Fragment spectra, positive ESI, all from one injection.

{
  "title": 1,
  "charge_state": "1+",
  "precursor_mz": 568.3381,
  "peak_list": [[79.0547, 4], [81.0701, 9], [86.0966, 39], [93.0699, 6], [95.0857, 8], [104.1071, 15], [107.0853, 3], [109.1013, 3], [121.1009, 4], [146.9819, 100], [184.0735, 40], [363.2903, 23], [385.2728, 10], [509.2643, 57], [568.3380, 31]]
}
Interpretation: Lipid LPC 20:3 (C28H52NO7P, [M+Na]+); chains and positions are not fixed. RT 5.8 min.
Annotated peaks: 79.0547 C6H7+ | 81.0701 C6H9+ | 86.0966 C5H12N+ | 93.0699 C7H9+ | 95.0857 C7H11+ | 104.1071 C5H14NO+ | 121.1009 C9H13+ | 146.9819 C2H5NaO4P+ | 363.2903 C23H39O3+ | 509.2643 C25H43NaO7P+ (C3H9N lost) | 568.3380 C28H52NNaO7P+ precursor

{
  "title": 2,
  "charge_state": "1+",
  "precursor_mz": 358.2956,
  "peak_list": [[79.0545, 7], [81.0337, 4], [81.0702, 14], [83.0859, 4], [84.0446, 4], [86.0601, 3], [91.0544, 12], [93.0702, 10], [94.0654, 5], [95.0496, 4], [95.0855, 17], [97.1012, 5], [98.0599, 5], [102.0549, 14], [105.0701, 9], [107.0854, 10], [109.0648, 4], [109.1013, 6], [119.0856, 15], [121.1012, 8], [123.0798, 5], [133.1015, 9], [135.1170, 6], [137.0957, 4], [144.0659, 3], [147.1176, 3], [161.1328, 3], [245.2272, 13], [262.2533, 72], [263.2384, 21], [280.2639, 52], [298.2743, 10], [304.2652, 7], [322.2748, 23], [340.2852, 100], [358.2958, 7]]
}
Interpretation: Composition C20H40NO4+; not identified further. RT 5.7 min.
Annotated peaks: 79.0545 C6H7+ | 81.0702 C6H9+ | 83.0859 C6H11+ | 84.0446 C4H6NO+ | 91.0544 C7H7+ | 93.0702 C7H9+ | 94.0654 C6H8N+ | 95.0496 C6H7O+ | 95.0855 C7H11+ | 97.1012 C7H13+ | 98.0599 C5H8NO+ | 102.0549 C4H8NO2+ | 105.0701 C8H9+ | 107.0854 C8H11+ | 109.0648 C7H9O+ | 109.1013 C8H13+ | 119.0856 C9H11+ | 121.1012 C9H13+ | 123.0798 C8H11O+ | 133.1015 C10H13+ | 135.1170 C10H15+ | 245.2272 C18H29+ | 262.2533 C18H32N+ (C2H8O4 lost) | 263.2384 C18H31O+ (C2H9NO3 lost) | 280.2639 C18H34NO+ (C2H6O3 lost) | 298.2743 C18H36NO2+ (C2H4O2 lost) | 304.2652 C20H34NO+ (3 H2O lost) | 322.2748 C20H36NO2+ (2 H2O lost) | 340.2852 C20H38NO3+ (H2O lost) | 358.2958 C20H40NO4+ precursor

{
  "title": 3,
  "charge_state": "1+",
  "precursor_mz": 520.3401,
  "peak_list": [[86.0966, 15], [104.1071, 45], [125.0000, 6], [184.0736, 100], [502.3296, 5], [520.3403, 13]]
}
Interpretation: Level 3: LPC 18:2 | C26H50NO7P | [M+H]+. The chain is known only by its carbons and double bonds. RT 5.8 min.
Annotated peaks: 86.0966 C5H12N+ | 104.1071 C5H14NO+ | 125.0000 C2H6O4P+ | 184.0736 C5H15NO4P+ | 502.3296 C26H49NO6P+ (H2O lost) | 520.3403 C26H51NO7P+ precursor

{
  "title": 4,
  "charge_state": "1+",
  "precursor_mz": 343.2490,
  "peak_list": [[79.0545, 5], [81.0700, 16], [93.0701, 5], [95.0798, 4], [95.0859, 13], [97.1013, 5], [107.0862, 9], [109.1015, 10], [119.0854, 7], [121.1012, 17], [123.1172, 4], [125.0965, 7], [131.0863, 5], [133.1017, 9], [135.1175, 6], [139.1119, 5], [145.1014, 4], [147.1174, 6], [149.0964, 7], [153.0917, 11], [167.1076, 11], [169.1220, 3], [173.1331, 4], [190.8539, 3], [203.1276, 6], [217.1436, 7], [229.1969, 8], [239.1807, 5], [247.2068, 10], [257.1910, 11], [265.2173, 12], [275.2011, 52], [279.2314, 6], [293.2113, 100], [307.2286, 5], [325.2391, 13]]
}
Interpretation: Likely formula C19H34O5 ([M+H]+, ion C19H35O5+). RT 5.8 min.
Candidates for C19H34O5 [M+H]+, with the chance of each: 9% 13-Hydroxy-9-methoxy-10-oxo-11-octadecenoic acid, CCCCCC(O)C=CC(=O)C(CCCCCCCC(=O)O)OC | 91% not listed
Annotated peaks: 79.0545 C6H7+ | 81.0700 C6H9+ | 93.0701 C7H9+ | 95.0859 C7H11+ | 97.1013 C7H13+ | 107.0862 C8H11+ | 109.1015 C8H13+ | 119.0854 C9H11+ | 121.1012 C9H13+ | 123.1172 C9H15+ | 125.0965 C8H13O+ | 131.0863 C10H11+ | 133.1017 C10H13+ | 135.1175 C10H15+ | 139.1119 C9H15O+ | 145.1014 C11H13+ | 147.1174 C11H15+ | 149.0964 C10H13O+ | 153.0917 C9H13O2+ | 167.1076 C10H15O2+ | 203.1276 C10H19O4+ | 217.1436 C11H21O4+ | 239.1807 C18H23+ | 247.2068 C17H27O+ (C2H8O4 lost) | 257.1910 C18H25O+ (CH10O4 lost) | 265.2173 C17H29O2+ (C2H6O3 lost) | 275.2011 C18H27O2+ (CH8O3 lost) | 279.2314 C18H31O2+ (CH2O2 + H2O lost) | 293.2113 C18H29O3+ (CH6O2 lost) | 325.2391 C19H33O4+ (H2O lost)

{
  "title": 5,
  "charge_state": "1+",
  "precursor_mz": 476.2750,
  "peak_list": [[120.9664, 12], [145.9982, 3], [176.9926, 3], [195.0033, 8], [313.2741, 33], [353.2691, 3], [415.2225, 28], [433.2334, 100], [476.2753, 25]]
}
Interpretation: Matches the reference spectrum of LPE 16:0: C21H44NO7P, ion [M+Na]+. (lysophosphatidylethanolamine). RT 5.7 min.
Annotated peaks: 145.9982 C2H6NNaO3P+ | 176.9926 C3H7NaO5P+ | 195.0033 C3H9NaO6P+ | 313.2741 C19H37O3+ | 415.2225 C19H37NaO6P+ (C2H7NO lost) | 433.2334 C19H39NaO7P+ (C2H5N lost) | 476.2753 C21H44NNaO7P+ precursor

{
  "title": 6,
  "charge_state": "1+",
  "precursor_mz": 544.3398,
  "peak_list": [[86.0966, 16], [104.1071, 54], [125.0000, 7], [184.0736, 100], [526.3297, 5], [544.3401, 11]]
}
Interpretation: Lipid: LPC 20:4 (C28H50NO7P, [M+H]+). The chain is known only by its carbons and double bonds. RT 5.7 min.
Annotated peaks: 86.0966 C5H12N+ | 104.1071 C5H14NO+ | 125.0000 C2H6O4P+ | 184.0736 C5H15NO4P+ | 526.3297 C28H49NO6P+ (H2O lost) | 544.3401 C28H51NO7P+ precursor

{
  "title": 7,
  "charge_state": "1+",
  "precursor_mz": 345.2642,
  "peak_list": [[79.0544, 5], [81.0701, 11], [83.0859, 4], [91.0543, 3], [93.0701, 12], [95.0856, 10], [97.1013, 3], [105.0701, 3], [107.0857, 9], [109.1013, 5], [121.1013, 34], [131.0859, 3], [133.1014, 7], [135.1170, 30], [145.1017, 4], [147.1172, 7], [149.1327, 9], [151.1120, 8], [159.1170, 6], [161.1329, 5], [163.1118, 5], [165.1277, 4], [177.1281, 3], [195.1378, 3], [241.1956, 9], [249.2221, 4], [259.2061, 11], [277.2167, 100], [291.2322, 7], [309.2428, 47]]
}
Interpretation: Likely formula C19H36O5 ([M+H]+, ion C19H37O5+). Likely class: Fatty Acyls. RT 5.5 min.
Annotated peaks: 79.0544 C6H7+ | 81.0701 C6H9+ | 93.0701 C7H9+ | 95.0856 C7H11+ | 107.0857 C8H11+ | 109.1013 C8H13+ | 121.1013 C9H13+ | 133.1014 C10H13+ | 135.1170 C10H15+ | 145.1017 C11H13+ | 147.1172 C11H15+ | 149.1327 C11H17+ | 151.1120 C10H15O+ | 159.1170 C12H15+ | 161.1329 C12H17+ | 163.1118 C11H15O+ | 165.1277 C11H17O+ | 241.1956 C18H25+ | 259.2061 C18H27O+ (CH10O4 lost) | 277.2167 C18H29O2+ (CH8O3 lost) | 291.2322 C19H31O2+ (3 H2O lost) | 309.2428 C19H33O3+ (2 H2O lost)

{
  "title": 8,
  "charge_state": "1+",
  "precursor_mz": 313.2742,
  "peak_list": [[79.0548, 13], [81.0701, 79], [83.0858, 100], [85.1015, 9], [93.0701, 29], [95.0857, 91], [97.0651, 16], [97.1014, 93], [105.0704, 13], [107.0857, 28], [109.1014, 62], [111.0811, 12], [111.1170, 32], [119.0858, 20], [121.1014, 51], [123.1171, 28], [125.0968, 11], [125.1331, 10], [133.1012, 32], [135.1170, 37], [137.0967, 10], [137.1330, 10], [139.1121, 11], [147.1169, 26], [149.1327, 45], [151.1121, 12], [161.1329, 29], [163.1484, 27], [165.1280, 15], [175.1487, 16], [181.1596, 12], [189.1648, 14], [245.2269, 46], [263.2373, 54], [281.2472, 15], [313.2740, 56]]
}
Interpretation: Composition C19H37O3+; not identified further. Likely class: Fatty Acyls. RT 5.7 min.
Annotated peaks: 79.0548 C6H7+ | 81.0701 C6H9+ | 83.0858 C6H11+ | 85.1015 C6H13+ | 93.0701 C7H9+ | 95.0857 C7H11+ | 97.0651 C6H9O+ | 97.1014 C7H13+ | 105.0704 C8H9+ | 107.0857 C8H11+ | 109.1014 C8H13+ | 111.0811 C7H11O+ | 111.1170 C8H15+ | 119.0858 C9H11+ | 121.1014 C9H13+ | 123.1171 C9H15+ | 125.0968 C8H13O+ | 125.1331 C9H17+ | 133.1012 C10H13+ | 135.1170 C10H15+ | 137.0967 C9H13O+ | 137.1330 C10H17+ | 139.1121 C9H15O+ | 147.1169 C11H15+ | 149.1327 C11H17+ | 151.1121 C10H15O+ | 161.1329 C12H17+ | 163.1484 C12H19+ | 165.1280 C11H17O+ | 181.1596 C12H21O+ | 245.2269 C18H29+ (CH8O3 lost) | 263.2373 C18H31O+ (CH6O2 lost) | 281.2472 C18H33O2+ (CH4O lost) | 313.2740 C19H37O3+ precursor

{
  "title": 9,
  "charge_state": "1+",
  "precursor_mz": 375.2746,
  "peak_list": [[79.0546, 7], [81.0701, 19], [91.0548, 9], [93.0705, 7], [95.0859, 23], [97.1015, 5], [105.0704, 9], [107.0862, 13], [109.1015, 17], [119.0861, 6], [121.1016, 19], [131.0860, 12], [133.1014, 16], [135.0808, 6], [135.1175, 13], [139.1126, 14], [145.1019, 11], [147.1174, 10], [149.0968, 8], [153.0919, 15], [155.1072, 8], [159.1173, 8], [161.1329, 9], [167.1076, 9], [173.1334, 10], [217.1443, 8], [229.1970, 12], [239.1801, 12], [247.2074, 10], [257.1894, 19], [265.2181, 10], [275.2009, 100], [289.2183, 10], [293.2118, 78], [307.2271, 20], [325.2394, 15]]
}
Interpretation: Likely formula C20H38O6 ([M+H]+, ion C20H39O6+). RT 5.4 min.
Candidates for C20H38O6 [M+H]+, with the chance of each: 12% Dimethyl (+/-)-phloionate, COC(=O)CCCCCCCC(O)C(O)CCCCCCCC(=O)OC | 6% CCOC(=O)CCCCCCCC(O)C(O)CCCCCCCC(=O)O (in silico) | 82% not listed
Annotated peaks: 79.0546 C6H7+ | 81.0701 C6H9+ | 91.0548 C7H7+ | 93.0705 C7H9+ | 95.0859 C7H11+ | 97.1015 C7H13+ | 105.0704 C8H9+ | 107.0862 C8H11+ | 109.1015 C8H13+ | 119.0861 C9H11+ | 121.1016 C9H13+ | 131.0860 C10H11+ | 133.1014 C10H13+ | 135.0808 C9H11O+ | 135.1175 C10H15+ | 139.1126 C9H15O+ | 145.1019 C11H13+ | 147.1174 C11H15+ | 149.0968 C10H13O+ | 153.0919 C9H13O2+ | 155.1072 C9H15O2+ | 159.1173 C12H15+ | 161.1329 C12H17+ | 167.1076 C10H15O2+ | 173.1334 C13H17+ | 217.1443 C11H21O4+ | 257.1894 C18H25O+ | 275.2009 C18H27O2+ | 293.2118 C18H29O3+ (C2H10O3 lost) | 307.2271 C19H31O3+ (CH8O3 lost)

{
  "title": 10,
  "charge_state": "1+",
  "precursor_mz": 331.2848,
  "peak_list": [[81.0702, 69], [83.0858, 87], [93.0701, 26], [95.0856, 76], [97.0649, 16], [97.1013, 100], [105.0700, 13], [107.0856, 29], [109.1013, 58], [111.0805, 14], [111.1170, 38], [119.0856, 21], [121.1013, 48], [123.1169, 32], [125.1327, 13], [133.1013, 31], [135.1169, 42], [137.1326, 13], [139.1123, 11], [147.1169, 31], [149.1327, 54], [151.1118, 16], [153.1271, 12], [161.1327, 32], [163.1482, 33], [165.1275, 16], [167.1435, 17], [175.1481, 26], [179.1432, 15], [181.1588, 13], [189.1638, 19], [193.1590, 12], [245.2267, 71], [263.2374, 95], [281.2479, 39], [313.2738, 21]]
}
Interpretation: Likely formula C19H38O4 ([M+H]+, ion C19H39O4+). Likely class: Fatty Acyls. RT 5.7 min.
Candidates for C19H38O4 [M+H]+, with the chance of each: 17% methyl 10,18-dihydroxyoctadecanoate, COC(=O)CCCCCCCCC(O)CCCCCCCCO | 16% methyl 9,18-dihydroxyoctadecanoate, COC(=O)CCCCCCCC(O)CCCCCCCCCO | 6% methyl 9,10-dihydroxyoctadecanoate, CCCCCCCCC(O)C(O)CCCCCCCC(=O)OC | 61% not listed
Annotated peaks: 81.0702 C6H9+ | 83.0858 C6H11+ | 93.0701 C7H9+ | 95.0856 C7H11+ | 97.0649 C6H9O+ | 97.1013 C7H13+ | 105.0700 C8H9+ | 107.0856 C8H11+ | 109.1013 C8H13+ | 111.0805 C7H11O+ | 111.1170 C8H15+ | 119.0856 C9H11+ | 121.1013 C9H13+ | 123.1169 C9H15+ | 125.1327 C9H17+ | 133.1013 C10H13+ | 135.1169 C10H15+ | 137.1326 C10H17+ | 139.1123 C9H15O+ | 147.1169 C11H15+ | 149.1327 C11H17+ | 151.1118 C10H15O+ | 153.1271 C10H17O+ | 161.1327 C12H17+ | 163.1482 C12H19+ | 165.1275 C11H17O+ | 167.1435 C11H19O+ | 175.1481 C13H19+ | 179.1432 C12H19O+ | 181.1588 C12H21O+ | 245.2267 C18H29+ (CH10O4 lost) | 263.2374 C18H31O+ (CH8O3 lost) | 281.2479 C18H33O2+ (CH6O2 lost) | 313.2738 C19H37O3+ (H2O lost)

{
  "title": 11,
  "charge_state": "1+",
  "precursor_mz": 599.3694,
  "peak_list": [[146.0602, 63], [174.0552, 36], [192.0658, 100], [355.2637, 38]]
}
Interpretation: Likely formula C34H47NO7 ([M+NH4]+, ion C34H51N2O7+). Likely class: Steroids and steroid derivatives. RT 5.7 min.
Candidates for C34H47NO7 [M+NH4]+, with the chance of each: 15% CC(CCC(=O)O)C1CCC2C3C(O)CC4CC(OC(=O)CC5C(=O)Nc6ccccc65)CCC4(C)C3CC(O)C12C (in silico) | 85% not listed
Annotated peaks: 146.0602 C9H8NO+ | 174.0552 C10H8NO2+ | 192.0658 C10H10NO3+ | 355.2637 C24H35O2+

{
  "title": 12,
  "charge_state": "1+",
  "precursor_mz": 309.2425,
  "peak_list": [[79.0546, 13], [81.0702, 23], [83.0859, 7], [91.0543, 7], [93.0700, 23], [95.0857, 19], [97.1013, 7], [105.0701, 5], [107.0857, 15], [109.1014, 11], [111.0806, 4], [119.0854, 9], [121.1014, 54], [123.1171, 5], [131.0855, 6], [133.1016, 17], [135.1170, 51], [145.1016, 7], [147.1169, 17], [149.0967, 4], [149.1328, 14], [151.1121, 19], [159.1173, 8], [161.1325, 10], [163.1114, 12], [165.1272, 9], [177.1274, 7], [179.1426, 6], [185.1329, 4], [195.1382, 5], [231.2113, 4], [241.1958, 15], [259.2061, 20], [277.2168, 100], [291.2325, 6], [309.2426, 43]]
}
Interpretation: Composition C19H33O3+; not identified further. Likely class: Fatty Acyls. May be an in-source fragment of scan 7. RT 5.5 min.
Annotated peaks: 79.0546 C6H7+ | 81.0702 C6H9+ | 83.0859 C6H11+ | 91.0543 C7H7+ | 93.0700 C7H9+ | 95.0857 C7H11+ | 97.1013 C7H13+ | 105.0701 C8H9+ | 107.0857 C8H11+ | 109.1014 C8H13+ | 119.0854 C9H11+ | 121.1014 C9H13+ | 123.1171 C9H15+ | 131.0855 C10H11+ | 133.1016 C10H13+ | 135.1170 C10H15+ | 145.1016 C11H13+ | 147.1169 C11H15+ | 149.0967 C10H13O+ | 149.1328 C11H17+ | 151.1121 C10H15O+ | 159.1173 C12H15+ | 161.1325 C12H17+ | 163.1114 C11H15O+ | 165.1272 C11H17O+ | 177.1274 C12H17O+ | 179.1426 C12H19O+ | 195.1382 C12H19O2+ | 241.1958 C18H25+ (CH8O3 lost) | 259.2061 C18H27O+ (CH6O2 lost) | 277.2168 C18H29O2+ (CH4O lost) | 291.2325 C19H31O2+ (H2O lost) | 309.2426 C19H33O3+ precursor

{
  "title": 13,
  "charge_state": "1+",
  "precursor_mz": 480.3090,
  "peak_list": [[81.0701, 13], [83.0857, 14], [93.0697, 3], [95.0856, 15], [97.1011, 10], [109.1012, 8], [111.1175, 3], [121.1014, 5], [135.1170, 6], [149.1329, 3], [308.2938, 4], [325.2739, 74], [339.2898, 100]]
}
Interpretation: LPE 18:1, C23H46NO7P, [M+H]+; lysophosphatidylethanolamine by its class-specific fragments. The chain is known only by its carbons and double bonds. RT 5.8 min.
Annotated peaks: 81.0701 C6H9+ | 83.0857 C6H11+ | 95.0856 C7H11+ | 97.1011 C7H13+ | 109.1012 C8H13+ | 121.1014 C9H13+ | 135.1170 C10H15+ | 325.2739 C20H37O3+ | 339.2898 C21H39O3+

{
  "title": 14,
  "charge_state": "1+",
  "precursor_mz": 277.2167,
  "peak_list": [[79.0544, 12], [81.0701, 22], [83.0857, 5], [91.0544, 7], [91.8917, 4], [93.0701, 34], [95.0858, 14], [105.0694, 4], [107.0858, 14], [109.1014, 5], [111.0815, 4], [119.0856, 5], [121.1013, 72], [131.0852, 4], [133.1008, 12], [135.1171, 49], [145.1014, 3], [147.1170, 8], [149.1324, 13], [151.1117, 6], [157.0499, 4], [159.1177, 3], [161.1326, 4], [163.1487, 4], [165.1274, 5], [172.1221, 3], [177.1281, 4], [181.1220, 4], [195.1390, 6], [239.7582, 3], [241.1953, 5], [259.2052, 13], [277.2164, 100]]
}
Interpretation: Composition C18H29O2+; not identified further. Co-elutes with scan 12, which gives this ion as a fragment: possibly formed in the source. RT 5.5 min.
Annotated peaks: 79.0544 C6H7+ | 81.0701 C6H9+ | 83.0857 C6H11+ | 91.0544 C7H7+ | 93.0701 C7H9+ | 95.0858 C7H11+ | 105.0694 C8H9+ | 107.0858 C8H11+ | 109.1014 C8H13+ | 111.0815 C7H11O+ | 119.0856 C9H11+ | 121.1013 C9H13+ | 131.0852 C10H11+ | 133.1008 C10H13+ | 135.1171 C10H15+ | 145.1014 C11H13+ | 147.1170 C11H15+ | 149.1324 C11H17+ | 151.1117 C10H15O+ | 159.1177 C12H15+ | 161.1326 C12H17+ | 163.1487 C12H19+ | 165.1274 C11H17O+ | 177.1281 C12H17O+ | 181.1220 C11H17O2+ (C7H12 lost) | 195.1390 C12H19O2+ (C6H10 lost) | 241.1953 C18H25+ (2 H2O lost) | 259.2052 C18H27O+ (H2O lost) | 277.2164 C18H29O2+ precursor

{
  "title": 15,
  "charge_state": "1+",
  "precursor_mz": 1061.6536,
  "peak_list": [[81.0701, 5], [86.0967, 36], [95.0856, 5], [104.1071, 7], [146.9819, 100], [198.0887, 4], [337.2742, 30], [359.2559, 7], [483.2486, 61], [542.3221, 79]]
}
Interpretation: Composition C52H100N2NaO14P2+; not identified further. Likely class: Glycerophospholipids. RT 5.5 min.
Annotated peaks: 81.0701 C6H9+ | 86.0967 C5H12N+ | 95.0856 C7H11+ | 104.1071 C5H14NO+ | 146.9819 C2H5NaO4P+

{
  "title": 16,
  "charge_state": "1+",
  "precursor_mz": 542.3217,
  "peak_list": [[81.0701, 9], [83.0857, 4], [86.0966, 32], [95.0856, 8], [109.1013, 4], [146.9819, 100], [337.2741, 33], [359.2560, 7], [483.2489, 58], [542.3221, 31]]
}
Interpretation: Likely formula C26H50NO7P ([M+Na]+, ion C26H50NNaO7P+). Likely class: Glycerophospholipids. RT 5.5 min.
Annotated peaks: 81.0701 C6H9+ | 86.0966 C5H12N+ | 95.0856 C7H11+ | 109.1013 C8H13+ | 146.9819 C2H5NaO4P+ | 337.2741 C21H37O3+ | 359.2560 C21H36NaO3+ | 483.2489 C23H41NaO7P+ (C3H9N lost) | 542.3221 C26H50NNaO7P+ precursor

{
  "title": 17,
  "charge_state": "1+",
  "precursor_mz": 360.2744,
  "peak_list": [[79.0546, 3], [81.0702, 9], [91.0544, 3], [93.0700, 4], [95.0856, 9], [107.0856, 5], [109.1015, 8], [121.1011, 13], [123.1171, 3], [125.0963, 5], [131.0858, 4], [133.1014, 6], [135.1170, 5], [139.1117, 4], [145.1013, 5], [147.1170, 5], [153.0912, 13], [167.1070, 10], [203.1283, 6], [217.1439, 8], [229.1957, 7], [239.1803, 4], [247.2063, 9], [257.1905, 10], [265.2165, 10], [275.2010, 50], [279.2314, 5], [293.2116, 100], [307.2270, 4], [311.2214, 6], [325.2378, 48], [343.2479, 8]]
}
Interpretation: Composition C19H38NO5+; not identified further. RT 5.8 min.
Annotated peaks: 81.0702 C6H9+ | 95.0856 C7H11+ | 107.0856 C8H11+ | 109.1015 C8H13+ | 121.1011 C9H13+ | 125.0963 C8H13O+ | 131.0858 C10H11+ | 133.1014 C10H13+ | 135.1170 C10H15+ | 139.1117 C9H15O+ | 145.1013 C11H13+ | 147.1170 C11H15+ | 153.0912 C9H13O2+ | 167.1070 C10H15O2+ | 203.1283 C10H19O4+ | 217.1439 C11H21O4+ | 229.1957 C17H25+ | 247.2063 C17H27O+ | 257.1905 C18H25O+ | 265.2165 C17H29O2+ (C2H9NO3 lost) | 275.2010 C18H27O2+ (CH11NO3 lost) | 279.2314 C18H31O2+ (CH7NO3 lost) | 293.2116 C18H29O3+ (CH9NO2 lost) | 311.2214 C18H31O4+ (CH7NO lost) | 325.2378 C19H33O4+ (H2O + NH3 lost) | 343.2479 C19H35O5+ (NH3 lost)

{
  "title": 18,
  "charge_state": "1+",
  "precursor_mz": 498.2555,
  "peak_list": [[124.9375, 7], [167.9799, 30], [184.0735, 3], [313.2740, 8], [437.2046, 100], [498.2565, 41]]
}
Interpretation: Unknown. RT 5.7 min.

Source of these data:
Source: Mus musculus
Acquired on: Q Exactive
Method: LC-MS/MS positive mode, Q Exactive, C18
Material: feces
Extract: 50% methanol in water
Title: Sex differences in HCC mouse fecal
